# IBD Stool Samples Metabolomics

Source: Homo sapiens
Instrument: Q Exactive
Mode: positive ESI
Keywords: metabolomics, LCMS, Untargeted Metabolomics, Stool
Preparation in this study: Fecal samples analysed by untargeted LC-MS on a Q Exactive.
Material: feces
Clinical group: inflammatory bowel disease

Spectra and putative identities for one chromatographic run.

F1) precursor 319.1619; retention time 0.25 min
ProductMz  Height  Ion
319.162  100  C12H23N4O6+ (precursor)
118.086  45  C5H12NO2+
204.099  42  C7H14N3O4+ (loss of C5H9NO2)
70.065  41  C4H8N+
116.071  34  C5H10NO2+
301.151  24  C12H21N4O5+ (loss of H2O)
302.136  15  C12H20N3O6+ (loss of NH3)
186.076  14  C8H12NO4+ (loss of C4H11N3O2)
84.081  14  C5H10N+
204.088  13  C8H14NO5+ (loss of C4H9N3O)
-> C12H23N4O6+; most likely C12H22N4O6 as [M+H]+. No structure assigned. Class: Carboxylic acids and derivatives.

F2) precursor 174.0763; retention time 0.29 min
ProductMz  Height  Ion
128.071  100  C6H10NO2+ (loss of CH2O2)
70.065  27  C4H8N+ (loss of C3H4O4)
116.071  21  C5H10NO2+ (loss of C2H2O2)
60.056  17
82.065  13  C5H8N+ (loss of C2H4O4)
174.077  12  C7H12NO4+ (precursor)
128.107  10
156.066  7  C7H10NO3+ (loss of H2O)
130.098  7
129.074  7
-> C7H12NO4+; most likely C7H11NO4 as [M+H]+. No structure assigned. Class: Carboxylic acids and derivatives.
Possible structures for C7H11NO4 [M+H]+ (probability): 0.14 2,6-Piperidinedicarboxylic acid, O=C(O)C1CCCC(C(=O)O)N1; 0.86 something else

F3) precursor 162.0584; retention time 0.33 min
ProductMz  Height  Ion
116.053  100  C5H10NS+ (loss of CH2O2)
162.059  64  C6H12NO2S+ (precursor)
120.012  41  C3H6NO2S+ (loss of C3H6)
125.060  22
79.055  17  C6H7+ (loss of H5NO2S)
97.065  16  C6H9O+ (loss of H3NOS)
143.071  13
70.066  12  C4H8N+ (loss of C2H4O2S)
145.032  10  C6H9O2S+ (loss of NH3)
133.032  10  C5H9O2S+ (loss of CH3N)
-> Composition C6H12NO2S+; not identified further.

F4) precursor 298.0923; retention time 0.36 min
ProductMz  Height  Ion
298.092  100  C13H16NO7+ (precursor)
166.050  72  C8H8NO3+ (loss of C5H8O4)
282.098  41
178.050  33  C9H8NO3+ (loss of C4H8O4)
280.082  32  C13H14NO6+ (loss of H2O)
208.061  27  C10H10NO4+ (loss of C3H6O3)
160.039  19  C9H6NO2+ (loss of C4H10O5)
190.050  19  C10H8NO3+ (loss of C3H8O4)
262.071  17  C13H12NO5+ (loss of 2 H2O)
164.034  12  C8H6NO3+ (loss of C5H10O4)
-> Composition C13H16NO7+; not identified further.

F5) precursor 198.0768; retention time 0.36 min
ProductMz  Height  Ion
198.077  100  C9H12NO4+ (precursor)
180.066  86  C9H10NO3+ (loss of H2O)
162.055  23  C9H8NO2+ (loss of 2 H2O)
171.088  17
153.042  14  C7H7NO3+•
152.071  10  C8H10NO2+ (loss of CH2O2)
181.069  9
134.060  8  C8H8NO+ (loss of CH2O2 + H2O)
154.123  7
70.066  6  C4H8N+ (loss of C5H4O4)
-> C9H12NO4+; most likely C9H11NO4 as [M+H]+. No structure assigned.

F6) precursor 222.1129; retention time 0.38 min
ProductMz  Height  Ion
222.113  100  C12H16NO3+ (precursor)
165.055  23  C9H9O3+ (loss of C3H7N)
60.081  19  C3H10N+ (loss of C9H6O3)
162.055  15  C9H8NO2+ (loss of C3H8O)
176.107  14  C11H14NO+ (loss of CH2O2)
123.044  9  C7H7O2+ (loss of C5H9NO)
178.087  7  C10H12NO2+ (loss of C2H4O)
119.049  7  C8H7O+ (loss of C4H9NO2)
200.973  6
147.045  5  C9H7O2+ (loss of C3H9NO)
-> C12H16NO3+; most likely C12H15NO3 as [M+H]+. No structure assigned.
Possible structures (probability): 0.24 2-(cyclopropylamino)-3-(4-hydroxyphenyl)propanoic acid, O=C(O)C(Cc1ccc(O)cc1)NC1CC1 as [M+H]+; 0.21 3-(4-hydroxyphenyl)-2-(prop-2-enylamino)propanoic acid, C=CCNC(Cc1ccc(O)cc1)C(=O)O as [M+H]+; 0.05 3-(4-hydroxyphenyl)-2-(2-hydroxypropylamino)propanoic acid, CC(O)CNC(Cc1ccc(O)cc1)C(=O)O as [M+H-H2O]+; 0.03 3-(4-hydroxyphenyl)-2-(prop-1-en-2-ylamino)propanoic acid, C=C(C)NC(Cc1ccc(O)cc1)C(=O)O as [M+H]+; 0.47 something else

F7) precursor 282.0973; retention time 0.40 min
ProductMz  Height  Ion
282.097  100  C13H16NO6+ (precursor)
266.066  50  C12H12NO6+ (loss of CH4)
166.050  45  C8H8NO3+ (loss of C5H8O3)
84.045  35  C4H6NO+ (loss of C9H10O5)
81.034  28  C5H5O+
84.081  27  C5H10N+ (loss of C8H6O6)
264.099  23
153.042  21  C7H7NO3+•
264.087  20  C13H14NO5+ (loss of H2O)
89.060  18  C4H9O2+ (loss of C9H7NO4)
-> Best ion formula, uncertain: C13H16NO6+.

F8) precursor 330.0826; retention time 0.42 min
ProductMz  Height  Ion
232.061  100  C12H10NO4+ (loss of CH6O5)
294.061  94  C13H12NO7+ (loss of 2 H2O)
312.072  84  C13H14NO8+ (loss of H2O)
214.050  42  C12H8NO3+ (loss of CH8O6)
330.083  36  C13H16NO9+ (precursor)
178.051  26  C9H8NO3+ (loss of C4H8O6)
153.041  26
147.077  25
198.015  22
86.097  21  C5H12N+
-> Composition C13H16NO9+; not identified further.

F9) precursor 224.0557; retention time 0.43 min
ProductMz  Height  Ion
206.045  100  C10H8NO4+ (loss of H2O)
160.040  92  C9H6NO2+ (loss of CH2O2 + H2O)
162.055  58  C9H8NO2+ (loss of CH2O3)
188.035  49  C10H6NO3+ (loss of 2 H2O)
178.050  25  C9H8NO3+ (loss of CH2O2)
108.045  22  C6H6NO+ (loss of C4H4O4)
155.975  18
200.973  15
206.082  15
177.957  14
-> C10H10NO5+; most likely C10H9NO5 as [M+H]+. No structure assigned.

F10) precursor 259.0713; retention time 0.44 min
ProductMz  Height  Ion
259.072  100  C13H11N2O4+ (precursor)
241.061  40  C13H9N2O3+ (loss of H2O)
84.081  12
242.045  8  C13H8NO4+ (loss of NH3)
72.081  8
129.103  7
86.097  6
242.064  6
70.066  6
84.045  5  C4H6NO+ (loss of C9H5NO3)
-> C13H11N2O4+; most likely C13H10N2O4 as [M+H]+. No structure assigned.

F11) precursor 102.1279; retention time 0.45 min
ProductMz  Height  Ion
102.128  100  C6H16N+ (precursor)
74.097  12  C4H12N+ (loss of C2H4)
86.097  12  C5H12N+ (loss of CH4)
56.965  8
58.066  6  C3H8N+ (loss of C3H8)
79.018  5
97.008  5
84.960  4
60.045  4
57.070  3  C4H9+ (loss of C2H7N)
-> C6H16N+; most likely C6H15N as [M+H]+. No structure assigned. Class: Organonitrogen compounds.
Possible structures for C6H15N [M+H]+ (probability): 0.41 Triethylamine, CCN(CC)CC; 0.06 N,N-dimethylbutylamine, CCCCN(C)C; 0.04 hexylamine, CCCCCCN; 0.49 something else

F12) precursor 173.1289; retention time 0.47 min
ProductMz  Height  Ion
114.092  100  C6H12NO+ (loss of C2H5NO)
131.118  58  C6H15N2O+ (loss of C2H2O)
86.097  30  C5H12N+ (loss of C3H5NO2)
72.081  20  C4H10N+ (loss of C4H7NO2)
173.129  13  C8H17N2O2+ (precursor)
156.139  13
115.095  7
128.951  6
113.108  6  C6H13N2+ (loss of C2H4O2)
100.112  5  C6H14N+ (loss of C2H3NO2)
-> Composition C8H17N2O2+; not identified further. Class: Carboxylic acids and derivatives. May be an in-source fragment.

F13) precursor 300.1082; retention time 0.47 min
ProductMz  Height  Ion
282.097  100  C13H16NO6+ (loss of H2O)
166.050  24  C8H8NO3+ (loss of C5H10O4)
81.034  20  C5H5O+
264.087  17  C13H14NO5+ (loss of 2 H2O)
153.042  12  C7H7NO3+•
283.101  12
152.035  11
234.076  11  C12H12NO4+ (loss of CH6O3)
192.066  10  C10H10NO3+ (loss of C3H8O4)
246.076  10  C13H12NO4+ (loss of 3 H2O)
-> Level 3: related to the [M+H]+ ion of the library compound, O=C(O)c1ccc(O)c(NCC(O)C(O)C(O)CO)c1, with +C (+12.0000 Da). Ion C13H18NO7+, neutral C13H17NO7. The link is tentative.

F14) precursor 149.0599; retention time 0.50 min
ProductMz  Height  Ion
103.054  100  C8H7+ (loss of CH2O2)
107.049  55  C7H7O+ (loss of C2H2O)
79.054  38  C6H7+ (loss of C3H2O2)
128.020  21
131.050  12  C9H7O+ (loss of H2O)
104.058  9
100.024  8
93.070  7  C7H9+ (loss of C2O2)
84.045  7
121.065  5  C8H9O+ (loss of CO)
-> Composition C9H9O2+; not identified further.

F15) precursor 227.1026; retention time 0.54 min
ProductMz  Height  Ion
70.066  100  C4H8N+ (loss of C6H7NO4)
116.071  94  C5H10NO2+ (loss of C5H5NO2)
100.112  77
84.045  65  C4H6NO+ (loss of C6H9NO3)
209.093  53  C10H13N2O3+ (loss of H2O)
181.098  44  C9H13N2O2+ (loss of CH2O2)
227.102  42  C10H15N2O4+ (precursor)
84.081  24  C5H10N+ (loss of C5H5NO4)
209.165  22
210.096  10
-> C10H14N2O4, [M+H]+: PyroGlu-Pro or an isomer (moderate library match). OC(=O)C1CCCN1C(=O)C1CCC(=O)N1. (Organic acids and derivatives / Carboxylic acids and derivatives)

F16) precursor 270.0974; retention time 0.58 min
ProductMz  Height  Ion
252.087  100  C12H14NO5+ (loss of H2O)
127.039  57  C6H7O3+ (loss of C6H9NO3)
165.055  31  C9H9O3+ (loss of C3H7NO3)
234.077  28  C12H12NO4+ (loss of 2 H2O)
207.066  28  C11H11O4+ (loss of CH5NO2)
225.076  27  C11H13O5+ (loss of CH3NO)
235.060  25  C12H11O5+ (loss of H2O + NH3)
192.066  22  C10H10NO3+ (loss of C2H6O3)
166.050  19  C8H8NO3+ (loss of C4H8O3)
152.035  18  C7H6NO3+ (loss of C5H10O3)
-> Composition C12H16NO6+; not identified further.

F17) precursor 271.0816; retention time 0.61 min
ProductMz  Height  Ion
127.039  100  C6H7O3+ (loss of C6H8O4)
165.055  45  C9H9O3+ (loss of C3H6O4)
183.066  28  C9H11O4+ (loss of C3H4O3)
116.071  26
235.061  26  C12H11O5+ (loss of 2 H2O)
225.076  22  C11H13O5+ (loss of CH2O2)
193.050  18  C10H9O4+ (loss of C2H6O3)
207.066  16  C11H11O4+ (loss of CH2O2 + H2O)
248.902  14
253.071  14  C12H13O6+ (loss of H2O)
-> Composition C12H15O7+; not identified further.

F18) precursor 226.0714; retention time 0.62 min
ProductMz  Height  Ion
153.042  100  C7H7NO3+•
180.066  78  C9H10NO3+ (loss of CH2O2)
100.112  36
226.071  27  C10H12NO5+ (precursor)
116.071  18
162.055  14  C9H8NO2+ (loss of CH2O2 + H2O)
84.045  12  C4H6NO+ (loss of C6H6O4)
209.165  12
208.061  11  C10H10NO4+ (loss of H2O)
90.977  10
-> C10H12NO5+; most likely C10H11NO5 as [M+H]+. No structure assigned. Class: Carboxylic acids and derivatives.
Possible structures for C10H11NO5 [M+H]+ (probability): 0.30 CC(Nc1cc(C(=O)O)ccc1O)C(=O)O; 0.70 something else

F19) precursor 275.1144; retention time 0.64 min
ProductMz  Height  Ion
275.114  100  C13H15N4O3+ (precursor)
122.072  75  C6H8N3+ (loss of C7H7NO3)
257.104  62  C13H13N4O2+ (loss of H2O)
123.079  25  C6H9N3+•
81.045  21  C4H5N2+ (loss of C9H10N2O3)
136.040  9  C7H6NO2+ (loss of C6H9N3O)
258.107  8
140.082  6  C6H10N3O+ (loss of C7H5NO2)
84.081  5  C5H10N+ (loss of C8H5N3O3)
123.075  5
-> C13H15N4O3+; most likely C13H14N4O3 as [M+H]+. No structure assigned. Class: Benzene and substituted derivatives.
Possible structures for C13H14N4O3 [M+H]+ (probability): 0.10 Cc1ncc(CNc2cc(C(=O)O)ccc2O)c(N)n1 (in silico); 0.90 something else

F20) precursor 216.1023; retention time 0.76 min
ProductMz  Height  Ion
121.065  100  C8H9O+ (loss of C5H5NO)
216.102  29  C13H14NO2+ (precursor)
96.045  25  C5H6NO+ (loss of C8H8O)
80.948  14
72.081  9
122.069  9
198.077  7
176.973  5
138.056  5  C7H8NO2+ (loss of C6H6)
70.065  5  C4H8N+ (loss of C9H6O2)
-> Composition C13H14NO2+; not identified further.

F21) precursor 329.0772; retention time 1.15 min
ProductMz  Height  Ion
311.067  100  C16H11N2O5+ (loss of H2O)
329.077  32  C16H13N2O6+ (precursor)
293.056  25  C16H9N2O4+ (loss of 2 H2O)
312.070  21
294.060  4
264.873  4
208.883  2
249.066  2
282.884  1
160.160  1
-> C16H13N2O6+; most likely C16H12N2O6 as [M+H]+. No structure assigned.
Possible structures for C16H12N2O6 [M+H]+ (probability): 0.16 Actinocin, Cc1c2oc3c(C)ccc(C(=O)O)c3nc-2c(C(=O)O)c(N)c1=O; 0.10 O=C(O)c1cccc(N=CC=Nc2cccc(C(=O)O)c2O)c1O; 0.05 O=C(O)c1cc(N=CC=Nc2ccc(O)c(C(=O)O)c2)ccc1O; 0.04 O=C(O)c1ccc(N=CC=Nc2ccc(C(=O)O)c(O)c2)cc1O; 0.65 something else

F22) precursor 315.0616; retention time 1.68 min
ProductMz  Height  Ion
297.051  100  C15H9N2O5+ (loss of H2O)
315.062  24  C15H11N2O6+ (precursor)
279.040  20
116.071  15
298.054  12
173.129  11
91.889  6
51.005  4
-> C15H11N2O6+; most likely C15H10N2O6 as [M+H]+. No structure assigned.

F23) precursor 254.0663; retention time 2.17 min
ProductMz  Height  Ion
218.045  100  C11H8NO4+ (loss of 2 H2O)
236.056  90  C11H10NO5+ (loss of H2O)
154.050  43  C7H8NO3+ (loss of C4H4O3)
136.040  31  C7H6NO2+ (loss of C4H6O4)
101.023  20  C4H5O3+ (loss of C7H7NO3)
237.059  11
192.066  9  C10H10NO3+ (loss of CH2O3)
219.049  9
87.044  8  C4H7O2+ (loss of C7H5NO4)
110.060  6  C6H8NO+ (loss of C5H4O5)
-> C11H12NO6+; most likely C11H11NO6 as [M+H]+. No structure assigned. Class: Benzene and substituted derivatives.
Possible structures for C11H11NO6 [M+H]+ (probability): 0.49 5-(3-carboxypropanoylamino)-2-hydroxybenzoic acid, O=C(O)CCC(=O)Nc1ccc(O)c(C(=O)O)c1; 0.12 4-(3-carboxypropanoylamino)-2-hydroxybenzoic acid, O=C(O)CCC(=O)Nc1ccc(C(=O)O)c(O)c1; 0.39 something else

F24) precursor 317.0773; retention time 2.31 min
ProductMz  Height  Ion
317.077  100  C15H13N2O6+ (precursor)
299.067  47  C15H11N2O5+ (loss of H2O)
281.056  14  C15H9N2O4+ (loss of 2 H2O)
136.040  14  C7H6NO2+ (loss of C8H7NO4)
300.070  6
108.045  3  C6H6NO+
282.060  2
72.081  2
136.076  2
84.081  1
-> C15H13N2O6+; most likely C15H12N2O6 as [M+H]+. No structure assigned. Class: Benzene and substituted derivatives.

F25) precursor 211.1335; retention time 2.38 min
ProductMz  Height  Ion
133.102  100  C10H13+ (loss of C2H6O3)
71.050  48  C4H7O+ (loss of C8H12O2)
175.112  35  C12H15O+ (loss of 2 H2O)
193.123  34  C12H17O2+ (loss of H2O)
147.117  33  C11H15+ (loss of CH2O2 + H2O)
91.054  31  C7H7+ (loss of C5H12O3)
88.076  20
105.070  16  C8H9+ (loss of C4H10O3)
149.096  15  C10H13O+ (loss of C2H6O2)
89.060  15
-> C12H19O3+; most likely C12H18O3 as [M+H]+. No structure assigned.
Possible structures for C12H18O3 [M+H]+ (probability): 0.39 Jasmonic acid, CCC=CCC1C(=O)CCC1CC(=O)O; 0.61 something else

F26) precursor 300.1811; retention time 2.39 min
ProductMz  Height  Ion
265.144  100  C15H21O4+ (loss of H2O + NH3)
247.133  39  C15H19O3+ (loss of 2 H2O + NH3)
266.147  20
203.107  18  C13H15O2+ (loss of C2H11NO3)
135.081  18  C9H11O+ (loss of C6H15NO4)
175.076  17
187.112  14  C13H15O+ (loss of C2H11NO4)
229.123  14  C15H17O2+ (loss of H9NO3)
161.096  12  C11H13O+ (loss of C4H13NO4)
217.123  11  C14H17O2+ (loss of CH9NO3)
-> C15H26NO5+; most likely C15H22O5 as [M+NH4]+. No structure assigned.

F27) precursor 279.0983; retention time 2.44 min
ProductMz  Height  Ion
261.087  100  C13H13N2O4+ (loss of H2O)
279.097  36  C13H15N2O5+ (precursor)
221.081  28  C12H13O4+ (loss of CH2N2O)
243.076  24  C13H11N2O3+ (loss of 2 H2O)
86.097  17
204.044  17
262.091  16
124.087  12
149.024  7  C8H5O3+ (loss of C5H10N2O2)
156.012  7
-> Composition C13H15N2O5+; not identified further.

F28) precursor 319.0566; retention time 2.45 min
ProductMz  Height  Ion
301.046  100  C14H9N2O6+ (loss of H2O)
283.035  30
319.056  17  C14H11N2O7+ (precursor)
302.049  12
284.039  6
97.065  3
84.081  3
99.044  2
-> C14H11N2O7+; most likely C14H10N2O7 as [M+H]+. No structure assigned.
Possible structures for C14H10N2O7 [M+H]+ (probability): 0.06 O=C(O)c1cc(N=Nc2cc(C(=O)O)c(O)cc2O)ccc1O (in silico); 0.03 O=C(O)c1cc(N=Nc2ccc(O)c(C(=O)O)c2O)ccc1O (in silico); 0.03 Nc1c(O)cc(N=C2C(=O)C=CC=C2C(=O)O)c(O)c1C(=O)O; 0.88 something else

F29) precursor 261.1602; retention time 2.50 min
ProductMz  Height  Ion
202.087  100  C12H12NO2+ (loss of C3H9N)
160.076  71  C10H10NO+ (loss of C5H11NO)
60.081  27  C3H10N+
203.091  11
91.889  6
80.948  5
109.065  5  C7H9O+ (loss of C8H12N2O)
191.996  5
203.237  5
151.077  5
-> Composition C15H21N2O2+; not identified further. Class: Carboxylic acids and derivatives.

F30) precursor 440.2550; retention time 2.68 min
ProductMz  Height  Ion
206.118  100  C12H16NO2+
147.044  97  C9H7O2+
294.218  66  C16H28N3O2+ (loss of C9H6O2)
440.254  49  C25H34N3O4+ (precursor)
72.081  38  C4H10N+
277.192  18  C16H25N2O2+ (loss of C9H9NO2)
207.121  13
218.118  13
223.145  12  C12H19N2O2+
107.049  11
-> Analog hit: Dicoumaroyl Spermidine | O=C(C=Cc1ccc(O)cc1)NCCCCNCCCNC(=O)C=Cc1ccc(O)cc1 | [M+H]+ | delta +2.0157 | +H2. Formula C25H33N3O4, [M+H]+. The scaffold is a hypothesis.

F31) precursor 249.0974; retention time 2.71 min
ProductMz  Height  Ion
157.050  100  C7H9O4+ (loss of C3H8O3)
133.050  16  C5H9O4+ (loss of C5H8O3)
129.019  13  C5H5O4+ (loss of C5H12O3)
105.018  11  C3H5O4+ (loss of C7H12O3)
158.053  8
232.061  5
59.050  4  C3H7O+ (loss of C7H10O6)
115.039  4  C5H7O3+ (loss of C5H10O4)
185.045  4
139.003  3
-> C10H17O7+; most likely C10H16O7 as [M+H]+. No structure assigned. Class: Carboxylic acids and derivatives.
Possible structures for C10H16O7 [M+H]+ (probability): 0.30 5-ethoxy-3-ethoxycarbonyl-3-hydroxy-5-oxopentanoic acid, CCOC(=O)CC(O)(CC(=O)O)C(=O)OCC; 0.29 CCOC(=O)CC(O)(CC(=O)OCC)C(=O)O; 0.05 2-ethoxy-2-(2-ethoxy-2-oxoethyl)butanedioic acid, CCOC(=O)CC(CC(=O)O)(OCC)C(=O)O; 0.36 something else

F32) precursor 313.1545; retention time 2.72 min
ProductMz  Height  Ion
120.081  100  C8H10N+ (loss of C10H11NO3)
121.084  10
166.086  6  C9H12NO2+ (loss of C9H9NO)
86.097  5  C5H12N+
272.115  5
308.901  4
221.128  4
219.896  4
248.901  4
137.101  4
-> Phe-Phe, NC(Cc1ccccc1)C(=O)NC(Cc1ccccc1)C(=O)O or a close isomer (C18H20N2O3, [M+H]+). Class: Carboxylic acids and derivatives.
Possible structures for C18H20N2O3 [M+H]+ (probability): 0.92 Phe-Phe, NC(Cc1ccccc1)C(=O)NC(Cc1ccccc1)C(=O)O; 0.08 something else

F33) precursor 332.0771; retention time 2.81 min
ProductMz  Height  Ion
332.077  100  C16H14NO7+ (precursor)
314.066  52  C16H12NO6+ (loss of H2O)
296.056  20  C16H10NO5+ (loss of 2 H2O)
315.070  12
268.061  10  C15H10NO4+ (loss of CH2O2 + H2O)
286.072  8  C15H12NO5+ (loss of CH2O2)
240.066  4  C14H10NO3+ (loss of C2H4O4)
55.018  4  C3H3O+
254.045  3  C14H8NO4+ (loss of C2H6O3)
272.055  3  C14H10NO5+ (loss of C2H4O2)
-> Composition C16H14NO7+; not identified further.

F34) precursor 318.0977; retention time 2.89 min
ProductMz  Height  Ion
123.044  100  C7H7O2+ (loss of C9H9NO4)
165.055  36  C9H9O3+ (loss of C7H7NO3)
154.050  24  C7H8NO3+ (loss of C9H8O3)
136.040  23  C7H6NO2+ (loss of C9H10O4)
124.048  9
318.097  6  C16H16NO6+ (precursor)
300.087  4
137.060  4
166.058  3
178.050  3
-> C16H16NO6+; most likely C16H15NO6 as [M+H]+. No structure assigned. Class: Benzene and substituted derivatives.

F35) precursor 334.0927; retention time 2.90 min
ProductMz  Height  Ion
256.061  100  C14H10NO4+ (loss of C2H6O3)
334.092  63  C16H16NO7+ (precursor)
152.034  52  C7H6NO3+ (loss of C9H10O4)
274.071  47  C14H12NO5+ (loss of C2H4O2)
165.055  45  C9H9O3+ (loss of C7H7NO4)
316.082  25  C16H14NO6+ (loss of H2O)
257.064  16
275.074  7
228.066  7  C13H10NO3+ (loss of C3H6O4)
230.081  6  C13H12NO3+ (loss of C3H4O4)
-> C16H16NO7+; most likely C16H15NO7 as [M+H]+. No structure assigned.

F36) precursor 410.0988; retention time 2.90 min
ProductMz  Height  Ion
410.098  100  C20H16N3O7+ (precursor)
392.088  70  C20H14N3O6+ (loss of H2O)
374.077  27  C20H12N3O5+ (loss of 2 H2O)
393.092  19
375.080  7
331.072  5  C19H11N2O4+ (loss of CH5NO3)
320.067  5  C17H10N3O4+ (loss of C3H6O3)
346.083  4  C19H12N3O4+ (loss of CH2O2 + H2O)
239.045  4  C13H7N2O3+ (loss of C7H9NO4)
338.078  4  C17H12N3O5+ (loss of C3H4O2)
-> C20H16N3O7+; most likely C20H15N3O7 as [M+H]+. No structure assigned.

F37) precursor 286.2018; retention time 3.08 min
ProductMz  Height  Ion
85.029  100  C4H5O2+
286.201  47  C15H28NO4+ (precursor)
227.128  13  C12H19O4+ (loss of C3H9N)
60.081  10  C3H10N+
172.111  6
203.999  5
182.047  5
129.912  5
97.101  5  C7H13+ (loss of C8H15NO4)
159.117  5  C12H15+ (loss of C3H13NO4)
-> acylcarnitine; CAR 8:1; C15H27NO4; [M+H]+.

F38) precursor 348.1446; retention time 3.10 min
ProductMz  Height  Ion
123.044  100  C7H7O2+
313.107  25  C18H17O5+ (loss of H2O + NH3)
149.060  17  C9H9O2+ (loss of C9H13NO4)
277.086  13  C18H13O3+ (loss of H9NO3)
295.097  13  C18H15O4+ (loss of 2 H2O + NH3)
331.119  9  C18H19O6+ (loss of NH3)
209.081  9  C11H13O4+ (loss of C7H9NO2)
124.048  8
131.050  7  C9H7O+
332.121  5
-> C18H22NO6+; most likely C18H18O6 as [M+NH4]+. No structure assigned.
Possible structures for C18H18O6 [M+NH4]+ (probability): 0.48 3,4-bis[(3,4-dihydroxyphenyl)methyl]oxolan-2-one, O=C1OCC(Cc2ccc(O)c(O)c2)C1Cc1ccc(O)c(O)c1; 0.05 4,4-bis[(3,4-dihydroxyphenyl)methyl]oxolan-2-one, O=C1CC(Cc2ccc(O)c(O)c2)(Cc2ccc(O)c(O)c2)CO1; 0.47 something else
